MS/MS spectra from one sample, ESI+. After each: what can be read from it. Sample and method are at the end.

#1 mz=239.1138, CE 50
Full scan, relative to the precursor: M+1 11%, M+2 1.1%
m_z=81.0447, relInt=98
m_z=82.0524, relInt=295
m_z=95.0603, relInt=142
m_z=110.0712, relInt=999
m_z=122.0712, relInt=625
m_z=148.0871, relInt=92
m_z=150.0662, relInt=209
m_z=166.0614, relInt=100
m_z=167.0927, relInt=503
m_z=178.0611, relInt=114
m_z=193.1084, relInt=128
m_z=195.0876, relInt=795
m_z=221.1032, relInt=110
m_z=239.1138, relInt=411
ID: C10H15N4O3+; most likely C10H14N4O3 as [M+H]+. No structure assigned. Class: Carboxylic acids and derivatives. Estimated probability 0.86. RT 441 s.
Peaks: 81.0447 C4H5N2+ | 95.0603 C5H7N2+ | 110.0712 C5H8N3+ | 122.0712 C6H8N3+ | 148.0871 C8H10N3+ (C2H5NO3 lost) | 150.0662 C7H8N3O+ (C3H7NO2 lost) | 166.0614 C7H8N3O2+ (C3H7NO lost) | 167.0927 C7H11N4O+ (C3H4O2 lost) | 178.0611 C8H8N3O2+ (C2H7NO lost) | 193.1084 C9H13N4O+ (CH2O2 lost) | 195.0876 C8H11N4O2+ (C2H4O lost) | 221.1032 C10H13N4O2+ (H2O lost) | 239.1138 precursor
Chance of each structure: CC(O)C1NC(=O)C(Cc2cnc[nH]2)NC1=O as [M+H]+ (in silico) 0.13 | Thr-His, CC(O)C(N)C(=O)NC(Cc1cnc[nH]1)C(=O)O as [M+H-H2O]+ 0.10 | something else 0.77

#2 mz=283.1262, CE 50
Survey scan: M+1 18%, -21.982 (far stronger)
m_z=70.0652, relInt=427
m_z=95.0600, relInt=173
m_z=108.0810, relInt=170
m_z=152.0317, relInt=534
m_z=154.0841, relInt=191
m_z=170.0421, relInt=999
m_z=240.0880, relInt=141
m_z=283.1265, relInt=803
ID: C11H20N2NaO5+; most likely C11H20N2O5 as [M+Na]+. No structure assigned. Class: Carboxylic acids and derivatives. Estimated probability 0.99. RT 441 s.
Peaks: 70.0652 C4H8N+ | 95.0600 C5H7N2+ | 108.0810 C7H10N+ | 152.0317 C5H7NNaO3+ | 154.0841 C6H13NNaO2+ | 170.0421 C5H9NNaO4+ | 283.1265 precursor

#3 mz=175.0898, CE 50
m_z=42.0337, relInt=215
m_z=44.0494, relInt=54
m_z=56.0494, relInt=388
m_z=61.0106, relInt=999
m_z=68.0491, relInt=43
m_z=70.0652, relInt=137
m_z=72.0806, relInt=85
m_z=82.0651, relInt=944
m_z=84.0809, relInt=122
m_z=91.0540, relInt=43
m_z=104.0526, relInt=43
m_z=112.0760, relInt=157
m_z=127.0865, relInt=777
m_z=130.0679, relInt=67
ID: The ion is C7H15N2OS+. Estimated probability 0.96. RT 442 s.
Peaks: 42.0337 C2H4N+ | 44.0494 C2H6N+ | 56.0494 C3H6N+ | 61.0106 C2H5S+ | 68.0491 C4H6N+ | 70.0652 C4H8N+ | 72.0806 C4H10N+ | 82.0651 C5H8N+ (C2H7NOS lost) | 84.0809 C5H10N+ (C2H5NOS lost) | 91.0540 C7H7+ (H8N2OS lost) | 104.0526 C4H10NS+ (C3H5NO lost) | 112.0760 C6H10NO+ (CH5NS lost) | 127.0865 C6H11N2O+ (CH4S lost) | 130.0679 C6H12NS+ (CH3NO lost)

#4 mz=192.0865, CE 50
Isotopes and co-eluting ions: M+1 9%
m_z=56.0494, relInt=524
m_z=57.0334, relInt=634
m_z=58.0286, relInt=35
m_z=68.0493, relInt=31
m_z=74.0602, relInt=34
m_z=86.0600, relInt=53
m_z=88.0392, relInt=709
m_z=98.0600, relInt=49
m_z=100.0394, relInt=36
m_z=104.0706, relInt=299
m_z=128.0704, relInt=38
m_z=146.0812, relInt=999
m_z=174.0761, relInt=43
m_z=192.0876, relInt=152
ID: C7H14NO5+; most likely C7H13NO5 as [M+H]+. No structure assigned. Estimated probability 0.98. RT 442 s.
Peaks: 56.0494 C3H6N+ | 57.0334 C3H5O+ | 86.0600 C4H8NO+ | 88.0392 C3H6NO2+ | 98.0600 C5H8NO+ (C2H6O4 lost) | 104.0706 C4H10NO2+ (C3H4O3 lost) | 146.0812 C6H12NO3+ (CH2O2 lost) | 174.0761 C7H12NO4+ (H2O lost) | 192.0876 precursor
Chance of each structure for C7H13NO5 [M+H]+: CC1(C(=O)O)NC(CO)(CO)CO1 0.34 | something else 0.66

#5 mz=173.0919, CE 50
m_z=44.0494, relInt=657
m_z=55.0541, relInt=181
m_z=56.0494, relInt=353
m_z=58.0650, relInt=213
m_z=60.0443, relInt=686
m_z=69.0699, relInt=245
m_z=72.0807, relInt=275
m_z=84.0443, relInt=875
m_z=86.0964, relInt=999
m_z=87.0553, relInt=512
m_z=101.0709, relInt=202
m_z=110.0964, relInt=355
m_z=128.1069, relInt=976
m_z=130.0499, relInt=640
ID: The ion is C7H13N2O3+. Estimated probability 0.98. RT 442 s.
Peaks: 44.0494 C2H6N+ | 55.0541 C4H7+ | 56.0494 C3H6N+ | 58.0650 C3H8N+ | 60.0443 C2H6NO+ | 69.0699 C5H9+ | 72.0807 C4H10N+ | 84.0443 C4H6NO+ (C3H7NO2 lost) | 86.0964 C5H12N+ (C2HNO3 lost) | 87.0553 C3H7N2O+ (C4H6O2 lost) | 101.0709 C4H9N2O+ (C3H4O2 lost) | 130.0499 C5H8NO3+ (C2H5N lost)

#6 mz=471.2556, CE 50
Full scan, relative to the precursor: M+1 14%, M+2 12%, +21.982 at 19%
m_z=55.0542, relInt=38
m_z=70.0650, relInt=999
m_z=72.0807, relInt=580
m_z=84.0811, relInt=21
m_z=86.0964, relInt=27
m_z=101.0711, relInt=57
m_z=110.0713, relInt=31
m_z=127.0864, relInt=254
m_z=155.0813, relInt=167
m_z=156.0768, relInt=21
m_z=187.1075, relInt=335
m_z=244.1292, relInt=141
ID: The ion is C20H35N6O7+. Class: Polypeptides. Estimated probability 0.96. RT 443 s.
Peaks: 70.0650 C4H8N+ | 72.0807 C4H10N+ | 101.0711 C4H9N2O+ | 127.0864 C6H11N2O+ | 155.0813 C7H11N2O2+ | 187.1075 C8H15N2O3+ | 244.1292 C10H18N3O4+

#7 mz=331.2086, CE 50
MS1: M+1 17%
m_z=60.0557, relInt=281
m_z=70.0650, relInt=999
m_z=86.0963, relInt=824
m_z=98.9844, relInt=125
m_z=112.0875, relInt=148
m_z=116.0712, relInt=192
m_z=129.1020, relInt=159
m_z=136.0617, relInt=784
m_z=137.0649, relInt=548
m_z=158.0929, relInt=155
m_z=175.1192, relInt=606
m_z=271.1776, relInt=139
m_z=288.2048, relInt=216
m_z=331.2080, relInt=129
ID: C13H27N6O4+; most likely C13H26N6O4 as [M+H]+. No structure assigned. Estimated probability 0.96. RT 444 s.
Peaks: 70.0650 C4H8N+ | 86.0963 C5H12N+ | 112.0875 C5H10N3+ | 116.0712 C5H10NO2+ | 129.1020 C6H13N2O+ | 136.0617 C5H6N5+ | 158.0929 C6H12N3O2+ | 175.1192 C6H15N4O2+ | 331.2080 precursor

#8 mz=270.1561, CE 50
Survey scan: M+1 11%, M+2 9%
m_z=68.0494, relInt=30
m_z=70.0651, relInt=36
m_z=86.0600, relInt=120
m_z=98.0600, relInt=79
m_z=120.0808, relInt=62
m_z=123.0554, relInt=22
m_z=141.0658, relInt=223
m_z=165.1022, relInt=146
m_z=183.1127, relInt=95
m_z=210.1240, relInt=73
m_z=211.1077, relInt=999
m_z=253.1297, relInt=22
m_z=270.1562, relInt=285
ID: C11H20N5O3+; most likely C11H19N5O3 as [M+H]+. No structure assigned. Class: Carboxylic acids and derivatives. Estimated probability 0.97. RT 444 s.
Peaks: 86.0600 C4H8NO+ | 98.0600 C5H8NO+ | 120.0808 C8H10N+ | 141.0658 C6H9N2O2+ | 165.1022 C9H13N2O+ | 183.1127 C9H15N2O2+ (C2H5N3O lost) | 210.1240 C10H16N3O2+ (CH4N2O lost) | 211.1077 C10H15N2O3+ (CH5N3 lost) | 270.1562 precursor
Chance of each structure for C11H19N5O3 [M+H]+: N=C(N)NCCCC1NC(=O)C2CC(O)CN2C1=O (in silico) 0.20 | something else 0.80

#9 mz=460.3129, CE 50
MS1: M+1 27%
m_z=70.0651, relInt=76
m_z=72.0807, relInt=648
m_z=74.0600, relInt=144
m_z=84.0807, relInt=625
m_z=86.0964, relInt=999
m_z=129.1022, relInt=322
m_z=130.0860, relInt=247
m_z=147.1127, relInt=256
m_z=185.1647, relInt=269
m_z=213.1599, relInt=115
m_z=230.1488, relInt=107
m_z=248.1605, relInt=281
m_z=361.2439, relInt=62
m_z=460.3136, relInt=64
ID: C21H42N5O6+; most likely C21H41N5O6 as [M+H]+. No structure assigned. Class: Polypeptides. Estimated probability 1.00. RT 444 s.
Peaks: 70.0651 C4H8N+ | 72.0807 C4H10N+ | 74.0600 C3H8NO+ | 84.0807 C5H10N+ | 86.0964 C5H12N+ | 129.1022 C6H13N2O+ | 130.0860 C6H12NO2+ | 147.1127 C6H15N2O2+ | 185.1647 C10H21N2O+ | 213.1599 C11H21N2O2+ | 230.1488 C10H20N3O3+ | 248.1605 C10H22N3O4+ | 361.2439 C16H33N4O5+ (C5H9NO lost) | 460.3136 precursor
Chance of each structure for C21H41N5O6 [M+H]+: CCC(C)C(NC(=O)C(N)C(C)C)C(=O)NC(C(=O)NC(CCCCN)C(=O)O)C(C)O (in silico) 0.14 | something else 0.86

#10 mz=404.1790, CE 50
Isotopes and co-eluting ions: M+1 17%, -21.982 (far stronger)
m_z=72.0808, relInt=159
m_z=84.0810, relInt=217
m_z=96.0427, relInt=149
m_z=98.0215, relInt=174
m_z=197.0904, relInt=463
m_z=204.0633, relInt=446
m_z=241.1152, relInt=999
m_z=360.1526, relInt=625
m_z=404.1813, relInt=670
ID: C18H27N3NaO6+; most likely C18H27N3O6 as [M+Na]+. No structure assigned. Estimated probability 0.98. RT 445 s.
Peaks: 72.0808 C4H10N+ | 84.0810 C5H10N+ | 96.0427 C3H7NNaO+ | 98.0215 C2H5NNaO2+ | 197.0904 C7H14N2NaO3+ | 204.0633 C9H11NNaO3+ | 241.1152 C9H18N2NaO4+ | 360.1526 C16H23N3NaO5+ (C2H4O lost) | 404.1813 precursor
Chance of each structure for C18H27N3O6 [M+Na]+: Thr-Val-Tyr, CC(C)C(NC(=O)C(N)C(C)O)C(=O)NC(Cc1ccc(O)cc1)C(=O)O 0.43 | something else 0.57

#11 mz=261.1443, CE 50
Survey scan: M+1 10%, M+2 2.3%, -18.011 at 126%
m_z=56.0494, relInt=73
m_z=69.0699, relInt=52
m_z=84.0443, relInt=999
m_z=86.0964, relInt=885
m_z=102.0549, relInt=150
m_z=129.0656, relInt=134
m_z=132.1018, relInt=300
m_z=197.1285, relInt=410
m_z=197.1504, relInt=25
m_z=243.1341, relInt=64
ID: C11H21N2O5+; most likely C11H20N2O5 as [M+H]+. No structure assigned. Class: Carboxylic acids and derivatives. Estimated probability 0.98. RT 445 s.
Peaks: 56.0494 C3H6N+ | 69.0699 C5H9+ | 84.0443 C4H6NO+ | 86.0964 C5H12N+ | 102.0549 C4H8NO2+ | 129.0656 C5H9N2O2+ | 132.1018 C6H14NO2+ | 197.1285 C10H17N2O2+ (CH2O2 + H2O lost) | 243.1341 C11H19N2O4+ (H2O lost)
Chance of each structure for C11H20N2O5 [M+H]+: glutamylisoleucine, CCC(C)C(NC(=O)C(N)CCC(=O)O)C(=O)O 0.43 | Glu-Leu, CC(C)CC(NC(=O)C(N)CCC(=O)O)C(=O)O 0.03 | gamma-Glu-Ile, CCC(C)C(NC(=O)CCC(N)C(=O)O)C(=O)O 0.03 | something else 0.51

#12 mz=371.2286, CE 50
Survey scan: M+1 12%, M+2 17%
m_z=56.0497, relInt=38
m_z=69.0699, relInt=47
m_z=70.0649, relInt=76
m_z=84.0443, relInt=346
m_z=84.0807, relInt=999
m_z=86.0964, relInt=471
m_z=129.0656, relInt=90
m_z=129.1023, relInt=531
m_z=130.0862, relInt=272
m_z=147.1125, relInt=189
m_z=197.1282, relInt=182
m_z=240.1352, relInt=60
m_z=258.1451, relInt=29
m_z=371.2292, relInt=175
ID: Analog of PyroGlu-Pro-Lys (NCCCCC(NC(=O)C1CCCN1C(=O)C1CCC(=O)N1)C(=O)O); mass difference +16.0313, +CH4. Likely C17H30N4O5, observed as [M+H]+. The formula is firmer than the structure. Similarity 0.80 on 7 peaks. RT 445 s.
Peaks: 70.0649 C4H8N+ | 84.0443 C4H6NO+ | 84.0807 C5H10N+ | 86.0964 C5H12N+ | 129.1023 C6H13N2O+ | 130.0862 C6H12NO2+ | 147.1125 C6H15N2O2+ | 197.1282 C10H17N2O2+ | 371.2292 precursor

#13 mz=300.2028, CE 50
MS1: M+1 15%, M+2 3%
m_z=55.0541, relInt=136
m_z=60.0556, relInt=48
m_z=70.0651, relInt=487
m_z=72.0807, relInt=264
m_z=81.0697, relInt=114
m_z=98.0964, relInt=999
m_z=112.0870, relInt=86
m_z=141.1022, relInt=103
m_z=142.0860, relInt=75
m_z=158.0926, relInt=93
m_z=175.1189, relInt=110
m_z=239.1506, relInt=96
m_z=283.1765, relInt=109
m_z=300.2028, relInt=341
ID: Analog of isoleucylarginine (CCC(C)C(N)C(=O)NC(CCCN=C(N)N)C(=O)O); mass difference +12.0000, +C. Formula C13H25N5O3, [M+H]+. The formula is firmer than the structure. RT 446 s.
Peaks: 70.0651 C4H8N+ | 72.0807 C4H10N+ | 81.0697 C6H9+ | 98.0964 C6H12N+ | 112.0870 C5H10N3+ | 141.1022 C7H13N2O+ | 142.0860 C7H12NO2+ | 158.0926 C6H12N3O2+ | 175.1189 C6H15N4O2+ | 283.1765 C13H23N4O3+ (NH3 lost) | 300.2028 precursor

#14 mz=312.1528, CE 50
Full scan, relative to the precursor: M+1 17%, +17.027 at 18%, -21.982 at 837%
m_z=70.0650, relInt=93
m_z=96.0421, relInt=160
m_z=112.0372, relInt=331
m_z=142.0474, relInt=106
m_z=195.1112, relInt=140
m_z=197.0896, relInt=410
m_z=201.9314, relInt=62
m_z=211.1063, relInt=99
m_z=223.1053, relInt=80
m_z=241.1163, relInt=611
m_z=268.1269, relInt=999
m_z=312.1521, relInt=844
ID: C12H23N3NaO5+; most likely C12H23N3O5 as [M+Na]+. No structure assigned. Estimated probability 1.00. RT 447 s.
Peaks: 70.0650 C4H8N+ | 96.0421 C3H7NNaO+ | 112.0372 C3H7NNaO2+ | 142.0474 C4H9NNaO3+ | 195.1112 C8H16N2NaO2+ | 197.0896 C7H14N2NaO3+ | 223.1053 C9H16N2NaO3+ (C3H7NO2 lost) | 241.1163 C9H18N2NaO4+ (C3H5NO lost) | 268.1269 C10H19N3NaO4+ (C2H4O lost) | 312.1521 precursor
Chance of each structure for C12H23N3O5 [M+Na]+: Thr-Val-Ala, CC(NC(=O)C(NC(=O)C(N)C(C)O)C(C)C)C(=O)O 0.45 | something else 0.55

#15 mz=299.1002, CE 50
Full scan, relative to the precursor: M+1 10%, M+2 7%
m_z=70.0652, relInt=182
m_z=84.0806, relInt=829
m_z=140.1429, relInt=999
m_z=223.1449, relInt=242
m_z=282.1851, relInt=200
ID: C11H20KN2O5+; most likely C11H20N2O5 as [M+K]+. No structure assigned. Class: Carboxylic acids and derivatives. Another ion of the same compound would help confirm this. Estimated probability 0.91. RT 447 s.
Peaks: 70.0652 C4H8N+ | 84.0806 C5H10N+ | 140.1429 C9H18N+

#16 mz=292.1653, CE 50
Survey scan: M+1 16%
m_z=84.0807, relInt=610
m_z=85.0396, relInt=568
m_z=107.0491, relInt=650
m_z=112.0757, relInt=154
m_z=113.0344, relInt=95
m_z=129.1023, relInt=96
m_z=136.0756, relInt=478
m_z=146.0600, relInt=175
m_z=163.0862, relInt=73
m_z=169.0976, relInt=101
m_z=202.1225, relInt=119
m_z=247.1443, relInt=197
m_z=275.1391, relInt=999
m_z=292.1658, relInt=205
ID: The ion is C15H22N3O3+. Class: Carboxylic acids and derivatives. Estimated probability 0.99. RT 448 s.
Peaks: 84.0807 C5H10N+ | 85.0396 C3H5N2O+ | 107.0491 C7H7O+ | 112.0757 C6H10NO+ | 113.0344 C4H5N2O2+ | 129.1023 C6H13N2O+ | 136.0756 C8H10NO+ | 146.0600 C9H8NO+ | 163.0862 C9H11N2O+ | 169.0976 C8H13N2O2+ | 202.1225 C13H16NO+ (C2H6N2O2 lost) | 247.1443 C14H19N2O2+ (CH3NO lost) | 275.1391 C15H19N2O3+ (NH3 lost) | 292.1658 precursor

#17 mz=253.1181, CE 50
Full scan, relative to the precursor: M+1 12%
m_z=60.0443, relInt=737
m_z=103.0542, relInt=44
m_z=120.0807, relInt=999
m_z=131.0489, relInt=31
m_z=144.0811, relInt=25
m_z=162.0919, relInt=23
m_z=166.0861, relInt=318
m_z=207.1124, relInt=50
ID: [M+H]+ of C12H16N2O4. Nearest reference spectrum Ser-phe, NC(CO)C(=O)NC(Cc1ccccc1)C(=O)O; the fit is partial, so an isomer is as likely. RT 448 s.
Peaks: 60.0443 C2H6NO+ | 120.0807 C8H10N+ | 131.0489 C9H7O+ | 144.0811 C10H10N+ | 162.0919 C10H12NO+ (C2H5NO3 lost) | 166.0861 C9H12NO2+ (C3H5NO2 lost) | 207.1124 C11H15N2O2+ (CH2O2 lost)

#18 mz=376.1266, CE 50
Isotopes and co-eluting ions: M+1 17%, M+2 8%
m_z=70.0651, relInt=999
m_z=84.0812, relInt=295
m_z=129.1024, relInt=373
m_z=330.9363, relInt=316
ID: C16H23KN3O5+; most likely C16H23N3O5 as [M+K]+. No structure assigned. Another ion of the same compound would help confirm this. Estimated probability 0.93. RT 448 s.
Peaks: 70.0651 C4H8N+ | 84.0812 C5H10N+ | 129.1024 C6H13N2O+

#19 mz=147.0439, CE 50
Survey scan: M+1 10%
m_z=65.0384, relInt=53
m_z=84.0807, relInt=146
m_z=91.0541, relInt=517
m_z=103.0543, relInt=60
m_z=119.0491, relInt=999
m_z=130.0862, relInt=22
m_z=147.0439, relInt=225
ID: Level 4: C9H7O2+. RT 448 s.
Peaks: 65.0384 C5H5+ (C4H2O2 lost) | 91.0541 C7H7+ (C2O2 lost) | 103.0543 C8H7+ (CO2 lost) | 119.0491 C8H7O+ (CO lost) | 147.0439 precursor

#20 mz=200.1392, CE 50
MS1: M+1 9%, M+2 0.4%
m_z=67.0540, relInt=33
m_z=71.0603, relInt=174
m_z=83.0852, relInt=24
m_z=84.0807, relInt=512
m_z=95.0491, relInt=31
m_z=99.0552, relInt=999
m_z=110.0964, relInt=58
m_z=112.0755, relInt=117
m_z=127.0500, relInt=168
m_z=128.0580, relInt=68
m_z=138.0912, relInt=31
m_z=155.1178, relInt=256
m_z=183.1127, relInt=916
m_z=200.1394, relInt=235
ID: The ion is C9H18N3O2+. Class: Carboxylic acids and derivatives. Estimated probability 0.99. RT 449 s.
Peaks: 71.0603 C3H7N2+ | 84.0807 C5H10N+ | 99.0552 C4H7N2O+ | 110.0964 C7H12N+ (C2H6N2O2 lost) | 112.0755 C6H10NO+ (C3H8N2O lost) | 127.0500 C5H7N2O2+ (C4H11N lost) | 155.1178 C8H15N2O+ (CH3NO lost) | 183.1127 C9H15N2O2+ (NH3 lost) | 200.1394 precursor
Chance of each structure for C9H17N3O2 [M+H]+: 3-(4-aminobutyl)-6-methylpiperazine-2,5-dione, CC1NC(=O)C(CCCCN)NC1=O 0.27 | something else 0.73

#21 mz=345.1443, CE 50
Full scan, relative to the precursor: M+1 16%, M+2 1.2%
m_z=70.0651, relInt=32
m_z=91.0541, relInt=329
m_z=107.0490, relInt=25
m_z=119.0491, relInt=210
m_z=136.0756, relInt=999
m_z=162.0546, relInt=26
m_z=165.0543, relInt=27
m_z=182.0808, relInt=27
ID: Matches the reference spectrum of Tyr-Tyr. Formula C18H20N2O5, ion [M+H]+, structure NC(Cc1ccc(O)cc1)C(=O)NC(Cc1ccc(O)cc1)C(=O)O. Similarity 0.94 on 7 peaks. RT 450 s.
Peaks: 91.0541 C7H7+ benzyl/tropylium | 107.0490 C7H7O+ hydroxybenzyl | 119.0491 C8H7O+ | 136.0756 C8H10NO+ tyrosine immonium | 162.0546 C9H8NO2+ | 165.0543 C9H9O3+ | 182.0808 C9H12NO3+

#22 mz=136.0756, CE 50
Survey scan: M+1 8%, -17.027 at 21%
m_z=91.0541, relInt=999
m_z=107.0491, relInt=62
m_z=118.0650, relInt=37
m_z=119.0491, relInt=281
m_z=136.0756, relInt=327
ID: The ion is C8H10NO+. May be an in-source fragment. Estimated probability 1.00. RT 451 s.
Peaks: 91.0541 C7H7+ (CH3NO lost) | 107.0491 C7H7O+ (CH3N lost) | 119.0491 C8H7O+ (NH3 lost) | 136.0756 precursor

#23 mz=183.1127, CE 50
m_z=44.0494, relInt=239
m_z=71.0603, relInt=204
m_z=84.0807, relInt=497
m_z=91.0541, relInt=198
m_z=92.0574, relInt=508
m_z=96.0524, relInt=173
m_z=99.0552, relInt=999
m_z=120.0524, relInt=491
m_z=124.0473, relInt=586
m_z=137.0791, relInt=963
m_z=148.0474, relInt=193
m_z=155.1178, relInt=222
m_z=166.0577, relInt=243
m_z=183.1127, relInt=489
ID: The ion is C9H15N2O2+. Class: Carboxylic acids and derivatives. Estimated probability 0.94. RT 451 s.
Peaks: 44.0494 C2H6N+ | 71.0603 C3H7N2+ | 84.0807 C5H10N+ (C4H5NO2 lost) | 91.0541 C7H7+ (C2H8N2O2 lost) | 99.0552 C4H7N2O+ (C5H8O lost) | 155.1178 C8H15N2O+ (CO lost) | 183.1127 precursor

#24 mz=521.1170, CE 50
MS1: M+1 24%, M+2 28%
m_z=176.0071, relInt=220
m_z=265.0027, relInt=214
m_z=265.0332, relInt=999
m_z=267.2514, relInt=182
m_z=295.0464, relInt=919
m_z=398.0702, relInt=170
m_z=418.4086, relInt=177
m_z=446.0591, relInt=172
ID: Unknown. RT 451 s.

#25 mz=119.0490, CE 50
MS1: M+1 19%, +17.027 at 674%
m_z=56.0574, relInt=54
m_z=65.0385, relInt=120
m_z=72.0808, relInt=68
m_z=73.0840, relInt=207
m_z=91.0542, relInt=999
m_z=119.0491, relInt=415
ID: The ion is C8H7O+. Estimated probability 0.99. RT 452 s.
Peaks: 65.0385 C5H5+ (C3H2O lost) | 91.0542 C7H7+ (CO lost) | 119.0491 precursor
Chance of each structure for C8H8O2 [M+H-H2O]+: Phenylacetic acid, O=C(O)Cc1ccccc1 0.30 | something else 0.70

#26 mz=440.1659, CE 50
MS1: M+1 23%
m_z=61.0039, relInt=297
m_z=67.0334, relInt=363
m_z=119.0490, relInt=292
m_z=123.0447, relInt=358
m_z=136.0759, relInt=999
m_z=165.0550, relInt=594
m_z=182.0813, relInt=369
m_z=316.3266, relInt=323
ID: C19H26N3O9+; most likely C19H25N3O9 as [M+H]+. No structure assigned. Class: Carboxylic acids and derivatives. Estimated probability 0.93. RT 453 s.
Peaks: 119.0490 C8H7O+ | 123.0447 C7H7O2+ | 136.0759 C8H10NO+ | 165.0550 C9H9O3+ | 182.0813 C9H12NO3+
Chance of each structure for C19H25N3O9 [M+H]+: Glu-Glu-Tyr, NC(CCC(=O)O)C(=O)NC(CCC(=O)O)C(=O)NC(Cc1ccc(O)cc1)C(=O)O 0.30 | something else 0.70

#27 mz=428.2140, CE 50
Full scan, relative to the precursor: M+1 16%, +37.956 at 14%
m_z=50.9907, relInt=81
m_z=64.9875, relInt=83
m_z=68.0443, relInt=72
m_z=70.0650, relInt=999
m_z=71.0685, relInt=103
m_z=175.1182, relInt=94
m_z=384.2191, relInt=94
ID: Not annotated. RT 456 s.

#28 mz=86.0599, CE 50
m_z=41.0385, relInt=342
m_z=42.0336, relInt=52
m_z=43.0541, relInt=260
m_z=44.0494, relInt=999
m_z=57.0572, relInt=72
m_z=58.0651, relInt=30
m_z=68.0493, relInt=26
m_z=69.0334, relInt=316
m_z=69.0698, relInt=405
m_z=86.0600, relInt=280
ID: The ion is C4H8NO+. Estimated probability 0.99. RT 456 s.
Peaks: 41.0385 C3H5+ (CH3NO lost) | 42.0336 C2H4N+ (C2H4O lost) | 43.0541 C3H7+ (HNCO lost) | 44.0494 C2H6N+ (C2H2O lost) | 69.0334 C4H5O+ (NH3 lost) | 86.0600 precursor

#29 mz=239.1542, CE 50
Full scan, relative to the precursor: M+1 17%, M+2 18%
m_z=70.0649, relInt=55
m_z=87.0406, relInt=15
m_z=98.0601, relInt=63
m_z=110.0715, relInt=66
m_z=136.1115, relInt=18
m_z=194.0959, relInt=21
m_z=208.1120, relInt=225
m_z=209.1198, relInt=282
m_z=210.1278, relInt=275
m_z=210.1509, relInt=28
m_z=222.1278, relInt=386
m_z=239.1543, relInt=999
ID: The ion is C16H19N2+. Estimated probability 1.00. RT 457 s.
Peaks: 70.0649 C4H8N+ | 136.1115 C9H14N+ | 194.0959 C14H12N+ (C2H7N lost) | 208.1120 C15H14N+ (CH5N lost) | 209.1198 C15H15N+• | 210.1278 C15H16N+ (CH3N lost) | 222.1278 C16H16N+ (NH3 lost) | 239.1543 precursor

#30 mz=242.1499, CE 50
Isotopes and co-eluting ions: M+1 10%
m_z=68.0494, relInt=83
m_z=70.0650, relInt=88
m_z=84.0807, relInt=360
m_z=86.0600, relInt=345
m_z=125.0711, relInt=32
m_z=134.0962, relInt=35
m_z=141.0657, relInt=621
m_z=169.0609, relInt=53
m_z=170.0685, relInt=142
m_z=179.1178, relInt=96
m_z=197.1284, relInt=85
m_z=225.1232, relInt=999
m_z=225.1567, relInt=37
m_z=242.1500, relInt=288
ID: The ion is C11H20N3O3+. Class: Carboxylic acids and derivatives. May be an in-source fragment. Estimated probability 0.97. RT 458 s.
Peaks: 68.0494 C4H6N+ | 70.0650 C4H8N+ | 84.0807 C5H10N+ | 86.0600 C4H8NO+ | 141.0657 C6H9N2O2+ | 169.0609 C7H9N2O3+ (C4H11N lost) | 170.0685 C7H10N2O3+• | 179.1178 C10H15N2O+ (CH5NO2 lost) | 197.1284 C10H17N2O2+ (CH3NO lost) | 225.1232 C11H17N2O3+ (NH3 lost) | 242.1500 precursor

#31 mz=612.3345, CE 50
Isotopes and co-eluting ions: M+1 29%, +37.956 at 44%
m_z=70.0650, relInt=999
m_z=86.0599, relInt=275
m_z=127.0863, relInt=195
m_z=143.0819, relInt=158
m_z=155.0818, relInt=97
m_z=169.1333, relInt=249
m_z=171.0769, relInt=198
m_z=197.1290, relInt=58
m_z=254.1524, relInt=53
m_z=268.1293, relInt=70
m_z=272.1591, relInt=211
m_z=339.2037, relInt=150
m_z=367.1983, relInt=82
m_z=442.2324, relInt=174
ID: C27H46N7O9+; most likely C27H45N7O9 as [M+H]+. No structure assigned. Estimated probability 0.97. RT 458 s.
Peaks: 70.0650 C4H8N+ | 86.0599 C4H8NO+ | 127.0863 C6H11N2O+ | 143.0819 C6H11N2O2+ | 155.0818 C7H11N2O2+ | 169.1333 C9H17N2O+ | 171.0769 C7H11N2O3+ | 197.1290 C10H17N2O2+ | 268.1293 C12H18N3O4+ | 272.1591 C10H20N6O3+• | 339.2037 C18H29NO5+• | 442.2324 C24H32N3O5+

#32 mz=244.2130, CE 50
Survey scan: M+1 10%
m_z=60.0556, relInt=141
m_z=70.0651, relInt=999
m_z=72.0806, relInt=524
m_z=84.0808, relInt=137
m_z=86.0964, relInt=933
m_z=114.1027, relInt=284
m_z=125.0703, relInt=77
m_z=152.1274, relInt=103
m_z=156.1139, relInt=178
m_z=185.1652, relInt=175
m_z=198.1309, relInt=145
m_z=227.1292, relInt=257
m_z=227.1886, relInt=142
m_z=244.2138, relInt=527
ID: C11H26N5O+; most likely C11H25N5O as [M+H]+. No structure assigned. Class: Carboxylic acids and derivatives. Estimated probability 0.97. RT 459 s.
Peaks: 70.0651 C4H8N+ | 72.0806 C4H10N+ | 84.0808 C5H10N+ | 86.0964 C5H12N+ | 114.1027 C5H12N3+ | 125.0703 C6H9N2O+ | 156.1139 C7H14N3O+ (C4H12N2 lost) | 185.1652 C10H21N2O+ (CH5N3 lost) | 244.2138 precursor
Chance of each structure for C11H25N5O [M+H]+: CC(C)CC(N)C(=O)NCCCCNC(=N)N (in silico) 0.07 | CCC(C)C(N)C(=O)NCCCCNC(=N)N (in silico) 0.06 | something else 0.87

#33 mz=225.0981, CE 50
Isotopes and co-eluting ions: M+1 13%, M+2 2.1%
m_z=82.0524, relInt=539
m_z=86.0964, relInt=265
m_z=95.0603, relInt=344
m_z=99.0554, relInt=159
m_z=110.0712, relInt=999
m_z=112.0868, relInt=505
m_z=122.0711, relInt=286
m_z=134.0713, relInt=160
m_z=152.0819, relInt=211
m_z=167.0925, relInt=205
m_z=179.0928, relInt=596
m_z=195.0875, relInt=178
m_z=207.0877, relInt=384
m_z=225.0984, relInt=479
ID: The ion is C9H13N4O3+. Estimated probability 0.99. RT 461 s.
Peaks: 95.0603 C5H7N2+ | 99.0554 C4H7N2O+ | 110.0712 C5H8N3+ | 112.0868 C5H10N3+ | 122.0711 C6H8N3+ | 134.0713 C7H8N3+ (C2H5NO3 lost) | 152.0819 C7H10N3O+ (C2H3NO2 lost) | 167.0925 C7H11N4O+ (C2H2O2 lost) | 179.0928 C8H11N4O+ (CH2O2 lost) | 195.0875 C8H11N4O2+ (CH2O lost) | 207.0877 C9H11N4O2+ (H2O lost) | 225.0984 precursor

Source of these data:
Instrument: Thermo Orbitrap Exploris 240
Run type: pooled QC
Sample: material: Bacterial cells
Dataset: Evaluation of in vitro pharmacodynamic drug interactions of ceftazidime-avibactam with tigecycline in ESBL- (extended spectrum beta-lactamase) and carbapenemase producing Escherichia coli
